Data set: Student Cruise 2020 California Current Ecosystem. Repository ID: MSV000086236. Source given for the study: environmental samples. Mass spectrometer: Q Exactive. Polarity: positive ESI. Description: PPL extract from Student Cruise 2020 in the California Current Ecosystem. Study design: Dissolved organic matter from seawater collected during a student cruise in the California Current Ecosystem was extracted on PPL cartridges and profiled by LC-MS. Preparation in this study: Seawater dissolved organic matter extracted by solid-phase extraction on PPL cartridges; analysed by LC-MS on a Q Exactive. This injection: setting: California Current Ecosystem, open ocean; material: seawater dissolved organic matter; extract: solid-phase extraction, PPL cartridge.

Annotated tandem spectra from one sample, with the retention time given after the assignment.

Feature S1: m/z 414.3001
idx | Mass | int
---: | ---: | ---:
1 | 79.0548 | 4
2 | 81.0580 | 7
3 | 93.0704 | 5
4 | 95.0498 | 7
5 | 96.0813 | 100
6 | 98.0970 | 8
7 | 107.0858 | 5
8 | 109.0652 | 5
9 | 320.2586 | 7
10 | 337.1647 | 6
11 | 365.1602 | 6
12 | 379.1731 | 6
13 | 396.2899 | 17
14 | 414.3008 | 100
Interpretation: Ion formula C26H40NO3+; adduct and structure open. Elutes at 481 s.
Peaks: 414.3008 C26H40NO3+ precursor; 396.2899 C26H38NO2+ (loss of H2O); 320.2586 C20H34NO2+ (loss of C6H6O); 109.0652 C7H9O+; 107.0858 C8H11+; 98.0970 C6H12N+; 96.0813 C6H10N+; 95.0498 C6H7O+; 93.0704 C7H9+; 79.0548 C6H7+

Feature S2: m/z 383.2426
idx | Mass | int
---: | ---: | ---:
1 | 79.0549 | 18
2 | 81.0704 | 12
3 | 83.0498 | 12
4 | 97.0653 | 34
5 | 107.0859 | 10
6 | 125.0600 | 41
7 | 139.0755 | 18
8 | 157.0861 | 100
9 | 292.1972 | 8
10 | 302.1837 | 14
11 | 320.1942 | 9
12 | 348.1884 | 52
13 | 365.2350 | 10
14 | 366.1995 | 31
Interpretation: Ion C21H35O6+, likely [M+H]+ of C21H34O6; structure open. Elutes at 483 s.
Peaks: 157.0861 C8H13O3+; 139.0755 C8H11O2+; 125.0600 C7H9O2+; 107.0859 C8H11+; 97.0653 C6H9O+; 83.0498 C5H7O+; 81.0704 C6H9+; 79.0549 C6H7+

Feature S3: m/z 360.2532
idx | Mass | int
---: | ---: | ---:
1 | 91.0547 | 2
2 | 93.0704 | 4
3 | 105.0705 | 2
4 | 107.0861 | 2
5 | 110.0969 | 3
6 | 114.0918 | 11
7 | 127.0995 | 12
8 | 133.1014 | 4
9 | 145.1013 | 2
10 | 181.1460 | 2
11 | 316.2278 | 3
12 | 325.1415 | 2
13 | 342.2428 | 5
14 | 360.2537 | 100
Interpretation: Ion C22H34NO3+, likely [M+H]+ of C22H33NO3; structure open. Elutes at 450 s.
Peaks: 360.2537 C22H34NO3+ precursor; 342.2428 C22H32NO2+ (loss of H2O); 316.2278 C20H30NO2+ (loss of C2H4O); 145.1013 C11H13+; 114.0918 C6H12NO+; 110.0969 C7H12N+; 107.0861 C8H11+; 105.0705 C8H9+; 93.0704 C7H9+; 91.0547 C7H7+
Ranked candidates for C22H33NO3 [M+H]+: 0.19 ajaconine, C=C1C2CCC3(C4CC5C6(C)CCCC5(C(O4)N(CCO)C6)C3C2)C1O; 0.04 C=C1C2CCC3(C(O)CC4C5(C)CCCC4(CN(CC=O)C5)C3C2)C1O; 0.77 something else

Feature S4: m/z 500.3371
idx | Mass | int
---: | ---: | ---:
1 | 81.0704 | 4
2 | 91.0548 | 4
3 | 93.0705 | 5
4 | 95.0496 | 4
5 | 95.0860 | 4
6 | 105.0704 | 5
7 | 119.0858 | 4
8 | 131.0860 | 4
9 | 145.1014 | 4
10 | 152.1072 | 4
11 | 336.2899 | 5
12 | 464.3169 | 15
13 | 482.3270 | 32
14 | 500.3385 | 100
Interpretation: Ion formula C30H46NO5+; adduct and structure open. Elutes at 452 s.
Peaks: 500.3385 C30H46NO5+ precursor; 482.3270 C30H44NO4+ (loss of H2O); 464.3169 C30H42NO3+ (loss of 2 H2O); 336.2899 C21H38NO2+; 152.1072 C9H14NO+; 145.1014 C11H13+; 131.0860 C10H11+; 119.0858 C9H11+; 105.0704 C8H9+; 95.0860 C7H11+; 95.0496 C6H7O+; 93.0705 C7H9+; 91.0548 C7H7+; 81.0704 C6H9+

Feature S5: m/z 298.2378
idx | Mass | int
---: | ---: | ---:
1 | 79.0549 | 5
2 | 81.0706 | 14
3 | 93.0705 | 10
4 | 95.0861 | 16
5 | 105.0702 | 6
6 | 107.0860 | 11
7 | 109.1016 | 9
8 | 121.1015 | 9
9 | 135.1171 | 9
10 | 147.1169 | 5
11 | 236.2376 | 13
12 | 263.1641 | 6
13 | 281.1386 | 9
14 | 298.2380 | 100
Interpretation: Ion formula C17H32NO3+; adduct and structure open. Elutes at 439 s.
Peaks: 298.2380 C17H32NO3+ precursor; 236.2376 C16H30N+ (loss of CH2O3); 147.1169 C11H15+; 135.1171 C10H15+; 121.1015 C9H13+; 109.1016 C8H13+; 107.0860 C8H11+; 105.0702 C8H9+; 95.0861 C7H11+; 93.0705 C7H9+; 81.0706 C6H9+; 79.0549 C6H7+

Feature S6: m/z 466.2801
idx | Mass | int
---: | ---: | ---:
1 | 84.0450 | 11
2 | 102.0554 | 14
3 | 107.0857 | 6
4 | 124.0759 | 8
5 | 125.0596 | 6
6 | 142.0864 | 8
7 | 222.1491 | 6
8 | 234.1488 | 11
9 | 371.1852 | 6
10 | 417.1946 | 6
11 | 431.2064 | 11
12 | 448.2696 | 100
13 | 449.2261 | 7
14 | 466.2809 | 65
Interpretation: Ion formula C25H40NO7+; adduct and structure open. Elutes at 470 s.
Peaks: 466.2809 C25H40NO7+ precursor; 448.2696 C25H38NO6+ (loss of H2O); 234.1488 C14H20NO2+; 222.1491 C13H20NO2+; 142.0864 C7H12NO2+; 125.0596 C7H9O2+; 124.0759 C7H10NO+; 107.0857 C8H11+; 102.0554 C4H8NO2+; 84.0450 C4H6NO+

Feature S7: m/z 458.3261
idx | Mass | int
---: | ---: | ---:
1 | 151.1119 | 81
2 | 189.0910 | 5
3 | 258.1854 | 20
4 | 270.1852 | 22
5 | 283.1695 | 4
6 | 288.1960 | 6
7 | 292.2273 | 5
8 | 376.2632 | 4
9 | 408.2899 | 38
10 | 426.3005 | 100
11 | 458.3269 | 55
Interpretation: Ion formula C28H44NO4+; adduct and structure open. Elutes at 480 s.
Peaks: 458.3269 C28H44NO4+ precursor; 426.3005 C27H40NO3+ (loss of CH4O); 408.2899 C27H38NO2+ (loss of CH6O2); 292.2273 C18H30NO2+; 288.1960 C18H26NO2+; 283.1695 C19H23O2+; 270.1852 C18H24NO+; 258.1854 C17H24NO+; 189.0910 C12H13O2+; 151.1119 C10H15O+

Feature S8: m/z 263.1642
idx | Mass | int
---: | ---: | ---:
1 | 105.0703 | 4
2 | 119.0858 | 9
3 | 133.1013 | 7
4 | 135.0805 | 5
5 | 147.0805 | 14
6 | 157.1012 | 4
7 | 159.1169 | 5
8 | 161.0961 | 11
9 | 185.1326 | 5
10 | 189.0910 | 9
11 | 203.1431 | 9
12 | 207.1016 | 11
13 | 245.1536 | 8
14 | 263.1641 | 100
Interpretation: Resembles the [M+H-H2O]+ spectrum of artemisinin (CC1CCC2C(C)C(=O)OC3OC4(C)CCC1C32OO4, m/z 265.1434); the precursor differs by +CH2 -O. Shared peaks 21, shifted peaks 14. Ion formula C16H23O3+. The link is tentative. Elutes at 455 s.
Peaks: 263.1641 C16H23O3+ precursor; 245.1536 C16H21O2+ (loss of H2O); 207.1016 C12H15O3+ (loss of C4H8); 203.1431 C14H19O+ (loss of C2H4O2); 189.0910 C12H13O2+ (loss of C4H10O); 185.1326 C14H17+ (loss of C2H6O3); 161.0961 C11H13O+; 159.1169 C12H15+; 157.1012 C12H13+; 147.0805 C10H11O+; 135.0805 C9H11O+; 119.0858 C9H11+; 105.0703 C8H9+

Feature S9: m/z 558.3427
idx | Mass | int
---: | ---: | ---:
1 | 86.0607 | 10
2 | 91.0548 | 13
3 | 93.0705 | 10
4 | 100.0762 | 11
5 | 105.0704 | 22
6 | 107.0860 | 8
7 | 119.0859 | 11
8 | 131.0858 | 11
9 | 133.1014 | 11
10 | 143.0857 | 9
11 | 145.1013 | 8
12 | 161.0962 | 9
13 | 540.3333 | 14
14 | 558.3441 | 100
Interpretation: Ion formula C32H48NO7+; adduct and structure open. Elutes at 454 s.
Peaks: 558.3441 C32H48NO7+ precursor; 540.3333 C32H46NO6+ (loss of H2O); 161.0962 C11H13O+; 145.1013 C11H13+; 143.0857 C11H11+; 131.0858 C10H11+; 119.0859 C9H11+; 107.0860 C8H11+; 105.0704 C8H9+; 100.0762 C5H10NO+; 93.0705 C7H9+; 91.0548 C7H7+; 86.0607 C4H8NO+

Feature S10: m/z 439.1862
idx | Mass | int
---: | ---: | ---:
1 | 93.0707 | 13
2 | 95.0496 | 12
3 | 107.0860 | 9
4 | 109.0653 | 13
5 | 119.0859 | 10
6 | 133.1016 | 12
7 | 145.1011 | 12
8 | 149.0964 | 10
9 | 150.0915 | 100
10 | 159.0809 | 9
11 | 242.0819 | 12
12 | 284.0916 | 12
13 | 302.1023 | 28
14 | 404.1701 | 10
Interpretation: Best ion formula, uncertain: C24H27N2O6+. Elutes at 463 s.
Peaks: 302.1023 C16H16NO5+; 242.0819 C14H12NO3+; 159.0809 C11H11O+; 150.0915 C9H12NO+; 149.0964 C10H13O+; 145.1011 C11H13+; 119.0859 C9H11+; 109.0653 C7H9O+; 107.0860 C8H11+; 95.0496 C6H7O+; 93.0707 C7H9+

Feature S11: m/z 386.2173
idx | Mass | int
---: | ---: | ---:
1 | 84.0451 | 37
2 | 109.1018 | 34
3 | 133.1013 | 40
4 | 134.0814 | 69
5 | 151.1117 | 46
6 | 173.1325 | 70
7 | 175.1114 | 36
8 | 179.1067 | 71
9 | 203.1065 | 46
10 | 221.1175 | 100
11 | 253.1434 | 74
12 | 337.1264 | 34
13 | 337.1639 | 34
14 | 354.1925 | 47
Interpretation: Ion formula C19H32NO7+; adduct and structure open. Elutes at 479 s.
Peaks: 354.1925 C18H28NO6+ (loss of CH4O); 253.1434 C14H21O4+; 221.1175 C13H17O3+; 203.1065 C13H15O2+; 179.1067 C11H15O2+; 175.1114 C12H15O+; 173.1325 C13H17+; 151.1117 C10H15O+; 134.0814 C5H12NO3+; 109.1018 C8H13+; 84.0451 C4H6NO+

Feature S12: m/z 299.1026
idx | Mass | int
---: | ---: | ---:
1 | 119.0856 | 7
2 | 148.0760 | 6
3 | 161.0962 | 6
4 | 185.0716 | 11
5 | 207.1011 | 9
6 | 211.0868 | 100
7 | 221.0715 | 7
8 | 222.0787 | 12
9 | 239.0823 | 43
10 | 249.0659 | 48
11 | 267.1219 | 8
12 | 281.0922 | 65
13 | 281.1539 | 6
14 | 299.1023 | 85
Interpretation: Ion C16H15N2O4+, likely [M+H]+ of C16H14N2O4; structure open. Likely class: Harmala alkaloids. Elutes at 457 s.
Peaks: 299.1023 C16H15N2O4+ precursor; 281.0922 C16H13N2O3+ (loss of H2O); 249.0659 C15H9N2O2+ (loss of CH6O2); 239.0823 C14H11N2O2+ (loss of C2H4O2); 222.0787 C14H10N2O+•; 221.0715 C14H9N2O+ (loss of C2H6O3); 211.0868 C13H11N2O+ (loss of C3H4O3); 185.0716 C11H9N2O+; 148.0760 C9H10NO+; 119.0856 C9H11+
Ranked candidates for C16H14N2O4 [M+H]+: 0.15 COC(=O)C(O)CC(=O)c1nccc2c1[nH]c1ccccc12 (in silico); 0.85 something else

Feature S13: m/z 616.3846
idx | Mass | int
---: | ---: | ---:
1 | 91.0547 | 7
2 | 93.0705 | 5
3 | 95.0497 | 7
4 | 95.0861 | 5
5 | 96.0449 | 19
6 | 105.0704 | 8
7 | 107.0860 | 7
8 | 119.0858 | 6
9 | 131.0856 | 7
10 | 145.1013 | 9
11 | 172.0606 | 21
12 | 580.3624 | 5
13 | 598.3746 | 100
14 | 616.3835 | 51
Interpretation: Ion formula C35H54NO8+; adduct and structure open. Elutes at 475 s.
Peaks: 616.3835 C35H54NO8+ precursor; 598.3746 C35H52NO7+ (loss of H2O); 172.0606 C7H10NO4+; 145.1013 C11H13+; 131.0856 C10H11+; 119.0858 C9H11+; 107.0860 C8H11+; 105.0704 C8H9+; 96.0449 C5H6NO+; 95.0861 C7H11+; 95.0497 C6H7O+; 93.0705 C7H9+; 91.0547 C7H7+

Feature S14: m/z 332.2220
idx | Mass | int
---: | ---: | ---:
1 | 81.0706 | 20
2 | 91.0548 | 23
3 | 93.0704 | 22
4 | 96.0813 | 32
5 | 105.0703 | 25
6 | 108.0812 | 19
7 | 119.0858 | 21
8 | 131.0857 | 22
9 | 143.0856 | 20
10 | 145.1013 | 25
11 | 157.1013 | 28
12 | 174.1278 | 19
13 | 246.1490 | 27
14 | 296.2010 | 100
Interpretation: Ion formula C20H30NO3+; adduct and structure open. Elutes at 460 s.
Peaks: 296.2010 C20H26NO+ (loss of 2 H2O); 246.1490 C15H20NO2+ (loss of C5H10O); 174.1278 C12H16N+; 157.1013 C12H13+; 145.1013 C11H13+; 143.0856 C11H11+; 131.0857 C10H11+; 119.0858 C9H11+; 108.0812 C7H10N+; 105.0703 C8H9+; 96.0813 C6H10N+; 93.0704 C7H9+; 91.0548 C7H7+; 81.0706 C6H9+

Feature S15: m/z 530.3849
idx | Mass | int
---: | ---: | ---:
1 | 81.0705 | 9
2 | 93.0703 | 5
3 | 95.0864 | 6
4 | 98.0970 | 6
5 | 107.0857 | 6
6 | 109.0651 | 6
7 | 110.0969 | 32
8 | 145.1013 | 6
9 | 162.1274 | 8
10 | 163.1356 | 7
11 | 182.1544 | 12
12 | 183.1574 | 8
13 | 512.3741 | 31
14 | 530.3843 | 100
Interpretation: Ion formula C32H52NO5+; adduct and structure open. Elutes at 485 s.
Peaks: 530.3843 C32H52NO5+ precursor; 512.3741 C32H50NO4+ (loss of H2O); 182.1544 C11H20NO+; 163.1356 C11H17N+•; 162.1274 C11H16N+; 145.1013 C11H13+; 110.0969 C7H12N+; 109.0651 C7H9O+; 107.0857 C8H11+; 98.0970 C6H12N+; 95.0864 C7H11+; 93.0703 C7H9+; 81.0705 C6H9+

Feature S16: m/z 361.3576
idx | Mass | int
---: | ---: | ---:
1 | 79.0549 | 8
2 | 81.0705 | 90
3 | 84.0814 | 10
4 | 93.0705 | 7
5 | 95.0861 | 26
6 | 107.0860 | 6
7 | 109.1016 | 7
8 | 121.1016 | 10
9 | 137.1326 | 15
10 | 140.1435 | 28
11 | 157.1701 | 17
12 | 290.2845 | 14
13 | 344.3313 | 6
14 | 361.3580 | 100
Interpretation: Ion C24H45N2+, likely [M+H]+ of C24H44N2; structure open. Elutes at 487 s.
Peaks: 361.3580 C24H45N2+ precursor; 344.3313 C24H42N+ (loss of NH3); 290.2845 C20H36N+ (loss of C4H9N); 157.1701 C9H21N2+; 140.1435 C9H18N+; 137.1326 C10H17+; 121.1016 C9H13+; 109.1016 C8H13+; 107.0860 C8H11+; 95.0861 C7H11+; 93.0705 C7H9+; 84.0814 C5H10N+; 81.0705 C6H9+; 79.0549 C6H7+
Ranked candidates for C24H44N2 [M+H]+: 0.21 CC(C)=CCCC(C)=CCCC(C)=CCN(CC=C(C)C)CCCCN (in silico); 0.79 something else

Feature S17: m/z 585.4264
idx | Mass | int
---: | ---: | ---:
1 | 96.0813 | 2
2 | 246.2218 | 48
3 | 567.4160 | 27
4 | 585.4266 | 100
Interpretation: Ion formula C35H57N2O5+; adduct and structure open. Elutes at 455 s.
Peaks: 585.4266 C35H57N2O5+ precursor; 567.4160 C35H55N2O4+ (loss of H2O); 246.2218 C17H28N+; 96.0813 C6H10N+

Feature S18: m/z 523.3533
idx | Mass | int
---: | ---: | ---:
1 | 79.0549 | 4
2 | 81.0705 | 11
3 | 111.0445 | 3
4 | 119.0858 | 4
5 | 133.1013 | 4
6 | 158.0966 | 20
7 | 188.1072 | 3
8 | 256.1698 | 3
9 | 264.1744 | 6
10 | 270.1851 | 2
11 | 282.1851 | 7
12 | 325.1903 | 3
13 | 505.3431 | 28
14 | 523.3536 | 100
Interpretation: Ion formula C32H47N2O4+; adduct and structure open. Elutes at 453 s.
Peaks: 523.3536 C32H47N2O4+ precursor; 505.3431 C32H45N2O3+ (loss of H2O); 256.1698 C17H22NO+; 188.1072 C12H14NO+; 158.0966 C11H12N+; 119.0858 C9H11+; 111.0445 C6H7O2+; 81.0705 C6H9+; 79.0549 C6H7+

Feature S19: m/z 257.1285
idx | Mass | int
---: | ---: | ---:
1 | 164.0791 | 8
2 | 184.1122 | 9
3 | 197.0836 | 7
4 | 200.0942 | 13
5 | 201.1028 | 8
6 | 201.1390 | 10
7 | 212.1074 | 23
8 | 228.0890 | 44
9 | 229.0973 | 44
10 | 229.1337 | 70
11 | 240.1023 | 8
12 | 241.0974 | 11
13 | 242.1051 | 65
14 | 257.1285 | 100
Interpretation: Ion formula C15H17N2O2+; adduct and structure open. Elutes at 439 s.
Peaks: 257.1285 C15H17N2O2+ precursor; 242.1051 C14H14N2O2+•; 241.0974 C14H13N2O2+ (loss of CH4); 240.1023 C15H14NO2+ (loss of NH3); 229.1337 C14H17N2O+ (loss of CO); 229.0973 C13H13N2O2+ (loss of C2H4); 212.1074 C14H14NO+ (loss of CH3NO); 201.1390 C13H17N2+ (loss of C2O2); 201.1028 C12H13N2O+ (loss of C3H4O); 200.0942 C12H12N2O+•; 197.0836 C13H11NO+•; 184.1122 C13H14N+ (loss of C2H3NO2)
